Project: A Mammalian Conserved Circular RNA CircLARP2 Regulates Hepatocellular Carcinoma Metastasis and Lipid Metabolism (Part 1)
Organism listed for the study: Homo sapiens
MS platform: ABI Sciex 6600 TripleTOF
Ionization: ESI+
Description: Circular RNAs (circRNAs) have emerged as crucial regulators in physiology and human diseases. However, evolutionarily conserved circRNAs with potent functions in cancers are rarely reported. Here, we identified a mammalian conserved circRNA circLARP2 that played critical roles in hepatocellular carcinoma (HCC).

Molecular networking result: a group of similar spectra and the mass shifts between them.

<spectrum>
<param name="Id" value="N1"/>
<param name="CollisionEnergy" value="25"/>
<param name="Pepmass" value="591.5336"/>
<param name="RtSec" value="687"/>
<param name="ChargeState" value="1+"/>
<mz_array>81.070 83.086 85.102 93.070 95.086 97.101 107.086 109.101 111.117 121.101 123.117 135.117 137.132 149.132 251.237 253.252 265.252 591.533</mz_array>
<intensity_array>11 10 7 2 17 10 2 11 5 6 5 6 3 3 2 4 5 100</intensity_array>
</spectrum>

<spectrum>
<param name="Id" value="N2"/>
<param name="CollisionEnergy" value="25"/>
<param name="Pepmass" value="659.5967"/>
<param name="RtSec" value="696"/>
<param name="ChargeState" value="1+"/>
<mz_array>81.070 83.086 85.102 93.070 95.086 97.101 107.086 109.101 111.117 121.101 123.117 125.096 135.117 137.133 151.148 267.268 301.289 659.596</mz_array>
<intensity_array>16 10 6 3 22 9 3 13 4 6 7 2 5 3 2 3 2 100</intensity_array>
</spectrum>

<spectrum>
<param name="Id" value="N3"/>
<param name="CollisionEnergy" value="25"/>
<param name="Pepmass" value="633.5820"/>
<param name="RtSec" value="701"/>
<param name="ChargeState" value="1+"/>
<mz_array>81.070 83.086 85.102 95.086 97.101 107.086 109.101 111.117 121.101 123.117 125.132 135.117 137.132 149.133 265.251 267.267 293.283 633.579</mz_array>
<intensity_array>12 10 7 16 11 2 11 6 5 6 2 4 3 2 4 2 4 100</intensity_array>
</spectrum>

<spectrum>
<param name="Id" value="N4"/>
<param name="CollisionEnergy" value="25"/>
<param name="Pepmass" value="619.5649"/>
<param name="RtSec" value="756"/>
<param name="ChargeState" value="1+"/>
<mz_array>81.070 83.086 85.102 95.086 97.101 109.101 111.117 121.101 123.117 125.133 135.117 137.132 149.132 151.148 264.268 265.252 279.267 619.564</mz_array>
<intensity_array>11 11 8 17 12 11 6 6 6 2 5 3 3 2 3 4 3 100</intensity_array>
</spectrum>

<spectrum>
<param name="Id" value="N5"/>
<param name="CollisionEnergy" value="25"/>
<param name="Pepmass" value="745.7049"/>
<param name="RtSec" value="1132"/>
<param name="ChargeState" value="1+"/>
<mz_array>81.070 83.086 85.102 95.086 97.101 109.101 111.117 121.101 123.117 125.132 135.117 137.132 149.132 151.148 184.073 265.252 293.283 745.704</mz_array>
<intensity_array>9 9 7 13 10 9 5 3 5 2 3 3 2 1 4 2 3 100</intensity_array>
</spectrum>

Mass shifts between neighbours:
N3 = N4 +CH2 (14.017)
N3 = N1 +C3H6 (42.048)
N5 = N3 +C8H16 (112.123)
N2 = N3 +C2H2 (26.015)

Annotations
N4: Ion C40H75O4+, likely [M+H-H2O]+ of C40H76O5; structure open. Class: Glycerolipids.
N3: The ion is C41H77O4+. Class: Glycerolipids.
N1: Fragments: 109.101 C8H13+, 97.101 C7H13+, 95.086 C7H11+, 85.102 C6H13+, 83.086 C6H11+, 81.070 C6H9+. The ion is C38H71O4+. Class: Glycerolipids. (p = 1.00)
N5: The ion is best explained as C49H93O4+.
N2: Peaks explained: 123.117 C9H15+, 109.101 C8H13+, 97.101 C7H13+, 95.086 C7H11+, 83.086 C6H11+, 81.070 C6H9+. Ion formula probably C43H79O4+.
